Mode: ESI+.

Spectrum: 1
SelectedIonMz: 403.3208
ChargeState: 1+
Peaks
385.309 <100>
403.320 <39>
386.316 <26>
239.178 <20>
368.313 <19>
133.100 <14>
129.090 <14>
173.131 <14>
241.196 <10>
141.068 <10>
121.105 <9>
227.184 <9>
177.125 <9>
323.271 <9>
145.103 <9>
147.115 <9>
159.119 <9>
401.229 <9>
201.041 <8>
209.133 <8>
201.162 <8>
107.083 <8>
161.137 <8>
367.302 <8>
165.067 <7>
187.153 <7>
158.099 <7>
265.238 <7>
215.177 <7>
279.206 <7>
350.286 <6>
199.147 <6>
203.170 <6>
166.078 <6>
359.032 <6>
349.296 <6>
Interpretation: The ion is C26H43O3+. It comes off at 4.7 min.

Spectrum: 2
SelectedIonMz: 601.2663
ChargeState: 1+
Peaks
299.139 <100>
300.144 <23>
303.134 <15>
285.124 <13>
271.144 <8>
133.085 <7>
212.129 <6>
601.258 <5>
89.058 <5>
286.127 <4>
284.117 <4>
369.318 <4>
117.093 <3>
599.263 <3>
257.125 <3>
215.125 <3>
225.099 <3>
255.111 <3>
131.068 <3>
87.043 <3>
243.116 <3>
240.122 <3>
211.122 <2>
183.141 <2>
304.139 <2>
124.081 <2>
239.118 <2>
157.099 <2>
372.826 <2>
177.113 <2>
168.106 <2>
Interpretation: Ion C33H37N4O7+, likely [M+H]+ of C33H36N4O7; structure open. Class: Tetrapyrroles and derivatives. It comes off at 4.7 min.

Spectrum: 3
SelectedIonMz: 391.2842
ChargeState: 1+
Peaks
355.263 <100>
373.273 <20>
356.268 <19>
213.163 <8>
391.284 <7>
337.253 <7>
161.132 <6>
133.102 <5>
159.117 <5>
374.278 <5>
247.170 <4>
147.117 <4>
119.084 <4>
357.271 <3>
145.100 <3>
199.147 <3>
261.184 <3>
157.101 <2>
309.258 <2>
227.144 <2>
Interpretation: The ion is C24H39O4+. Class: Steroids and steroid derivatives. It comes off at 4.8 min.

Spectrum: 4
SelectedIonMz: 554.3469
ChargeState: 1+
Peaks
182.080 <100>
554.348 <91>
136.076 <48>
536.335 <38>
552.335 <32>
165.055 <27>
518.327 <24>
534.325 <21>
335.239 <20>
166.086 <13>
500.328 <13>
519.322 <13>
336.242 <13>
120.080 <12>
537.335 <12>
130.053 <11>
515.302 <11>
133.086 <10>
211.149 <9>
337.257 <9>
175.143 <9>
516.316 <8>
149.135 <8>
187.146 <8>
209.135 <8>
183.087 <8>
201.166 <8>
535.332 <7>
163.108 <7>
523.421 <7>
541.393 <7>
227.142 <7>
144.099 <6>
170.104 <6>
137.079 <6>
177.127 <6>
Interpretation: The ion is C33H48NO6+. Class: Steroids and steroid derivatives. It comes off at 4.9 min.
Possible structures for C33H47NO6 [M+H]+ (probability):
7-oxotyrosinolithocholic acid, CC(CCC(=O)NC(Cc1ccc(O)cc1)C(=O)O)C1CCC2C3C(=O)CC4CC(O)CCC4(C)C3CCC12C (0.14)
CC(CCC(=O)NC(Cc1ccc(O)cc1)C(=O)O)C1CCC2C3CCC4CC(O)CCC4(C)C3CC(=O)C12C (in silico) (0.03)
none of these (0.83)

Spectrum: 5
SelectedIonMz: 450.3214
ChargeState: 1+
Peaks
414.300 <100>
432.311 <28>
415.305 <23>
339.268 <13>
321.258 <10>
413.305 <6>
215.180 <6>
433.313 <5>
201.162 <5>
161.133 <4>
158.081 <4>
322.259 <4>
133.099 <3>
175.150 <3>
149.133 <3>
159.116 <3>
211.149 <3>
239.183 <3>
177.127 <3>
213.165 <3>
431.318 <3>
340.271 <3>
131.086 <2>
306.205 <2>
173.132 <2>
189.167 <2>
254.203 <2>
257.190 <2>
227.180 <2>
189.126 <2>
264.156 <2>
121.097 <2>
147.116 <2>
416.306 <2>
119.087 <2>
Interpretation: [M+H]+ of Glycoursodeoxycholic acid (C26H43NO5); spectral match. C12(C)CCC(O)CC1CC(O)C1C2CCC2(C)C(C(C)CCC(=O)NCC(=O)O)CCC12. Belongs to Steroids and steroid derivatives. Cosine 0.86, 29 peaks. It comes off at 4.9 min.

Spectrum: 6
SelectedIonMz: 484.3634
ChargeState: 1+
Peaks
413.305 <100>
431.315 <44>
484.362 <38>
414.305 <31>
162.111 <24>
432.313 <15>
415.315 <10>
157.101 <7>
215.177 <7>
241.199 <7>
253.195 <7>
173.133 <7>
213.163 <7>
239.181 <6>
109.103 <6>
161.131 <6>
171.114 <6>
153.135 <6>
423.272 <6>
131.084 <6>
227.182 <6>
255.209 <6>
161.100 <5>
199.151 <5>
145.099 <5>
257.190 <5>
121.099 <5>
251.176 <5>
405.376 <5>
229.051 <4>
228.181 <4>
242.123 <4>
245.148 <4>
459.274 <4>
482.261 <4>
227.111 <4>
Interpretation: The ion is C27H50NO6+. Class: Steroids and steroid derivatives. It comes off at 5.0 min.

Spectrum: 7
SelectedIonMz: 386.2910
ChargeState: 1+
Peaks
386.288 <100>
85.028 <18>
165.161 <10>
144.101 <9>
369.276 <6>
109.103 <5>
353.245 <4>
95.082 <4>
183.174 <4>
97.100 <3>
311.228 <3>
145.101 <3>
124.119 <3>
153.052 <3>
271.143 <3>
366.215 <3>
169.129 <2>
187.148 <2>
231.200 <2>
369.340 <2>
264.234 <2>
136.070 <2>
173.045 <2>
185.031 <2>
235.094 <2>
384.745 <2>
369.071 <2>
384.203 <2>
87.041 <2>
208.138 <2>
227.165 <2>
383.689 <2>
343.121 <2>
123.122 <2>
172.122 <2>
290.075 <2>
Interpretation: CAR 14:1;O, C21H39NO5, [M+H]+; acylcarnitine by its class-specific fragments. It comes off at 5.1 min.

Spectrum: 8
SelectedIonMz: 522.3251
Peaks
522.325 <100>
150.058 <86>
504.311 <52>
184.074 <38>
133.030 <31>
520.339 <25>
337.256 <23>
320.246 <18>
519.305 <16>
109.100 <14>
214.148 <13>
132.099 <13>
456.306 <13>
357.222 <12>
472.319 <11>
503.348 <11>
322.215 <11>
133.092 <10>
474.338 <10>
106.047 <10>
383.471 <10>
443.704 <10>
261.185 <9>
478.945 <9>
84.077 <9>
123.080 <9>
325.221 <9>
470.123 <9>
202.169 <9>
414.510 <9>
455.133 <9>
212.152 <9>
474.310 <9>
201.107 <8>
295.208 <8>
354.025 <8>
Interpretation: No confident match or formula. It comes off at 5.1 min.

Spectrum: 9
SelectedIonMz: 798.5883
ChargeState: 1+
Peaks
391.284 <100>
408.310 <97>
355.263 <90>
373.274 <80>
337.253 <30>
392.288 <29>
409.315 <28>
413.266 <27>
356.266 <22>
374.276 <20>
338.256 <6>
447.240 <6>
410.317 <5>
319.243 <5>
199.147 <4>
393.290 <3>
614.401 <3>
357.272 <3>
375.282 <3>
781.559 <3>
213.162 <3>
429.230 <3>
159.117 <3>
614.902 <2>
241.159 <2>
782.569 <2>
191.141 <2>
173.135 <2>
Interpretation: The ion is C48H80NO8+. Another ion of the same compound would help confirm this. It comes off at 5.1 min.

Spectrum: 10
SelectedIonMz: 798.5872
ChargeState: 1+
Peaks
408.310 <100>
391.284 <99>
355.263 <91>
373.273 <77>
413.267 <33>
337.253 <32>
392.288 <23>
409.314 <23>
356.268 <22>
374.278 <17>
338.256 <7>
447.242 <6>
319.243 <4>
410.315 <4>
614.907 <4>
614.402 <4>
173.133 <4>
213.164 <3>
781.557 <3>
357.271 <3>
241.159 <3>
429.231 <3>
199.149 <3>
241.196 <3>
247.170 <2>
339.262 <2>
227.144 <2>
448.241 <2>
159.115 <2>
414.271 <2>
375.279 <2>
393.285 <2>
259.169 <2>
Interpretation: The ion is C48H80NO8+. Another ion of the same compound would help confirm this. It comes off at 5.2 min.

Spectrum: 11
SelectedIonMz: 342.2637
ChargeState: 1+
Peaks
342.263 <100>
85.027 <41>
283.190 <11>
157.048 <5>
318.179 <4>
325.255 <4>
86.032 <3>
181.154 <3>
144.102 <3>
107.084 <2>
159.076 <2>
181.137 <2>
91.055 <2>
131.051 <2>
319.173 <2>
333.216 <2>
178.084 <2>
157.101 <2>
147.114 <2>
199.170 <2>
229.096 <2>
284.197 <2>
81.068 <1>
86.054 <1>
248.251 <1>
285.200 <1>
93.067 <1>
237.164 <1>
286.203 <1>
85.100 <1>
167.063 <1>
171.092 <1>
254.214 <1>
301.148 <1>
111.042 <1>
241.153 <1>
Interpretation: Level 3: CAR 12:1 | C19H35NO4 | [M+H]+. It comes off at 5.2 min.

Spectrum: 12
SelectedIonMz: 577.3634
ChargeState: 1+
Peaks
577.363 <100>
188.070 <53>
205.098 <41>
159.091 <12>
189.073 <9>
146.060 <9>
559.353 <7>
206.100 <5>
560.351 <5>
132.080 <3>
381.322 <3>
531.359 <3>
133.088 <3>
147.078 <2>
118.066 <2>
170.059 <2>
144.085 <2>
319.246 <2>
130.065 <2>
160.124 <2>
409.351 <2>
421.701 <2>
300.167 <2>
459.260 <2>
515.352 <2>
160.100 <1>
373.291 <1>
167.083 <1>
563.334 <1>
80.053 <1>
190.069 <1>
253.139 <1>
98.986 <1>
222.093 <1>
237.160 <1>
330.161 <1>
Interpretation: Ion C35H49N2O5+, likely [M+H]+ of C35H48N2O5; structure open. Class: Steroids and steroid derivatives. It comes off at 5.3 min.
Possible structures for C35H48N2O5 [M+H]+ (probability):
CC(CCC(=O)NC(Cc1c[nH]c2ccccc12)C(=O)O)C1CCC2C3C(=O)CC4CC(O)CCC4(C)C3CCC12C (0.25)
CC(CCC(=O)NC(Cc1c[nH]c2ccccc12)C(=O)O)C1CCC2C3CCC4CC(=O)CCC4(C)C3CC(O)C12C (in silico) (0.04)
none of these (0.71)

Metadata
Species: Homo sapiens
Mass spectrometer: maXis impact HD
Material: stool (fecal swab)
Extract: 90% ethanol-water
Method: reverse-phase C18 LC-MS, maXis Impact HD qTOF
Data set: American Gut Phase 1 - Metabolomics
Tags: human, stool, fecal, metabolome
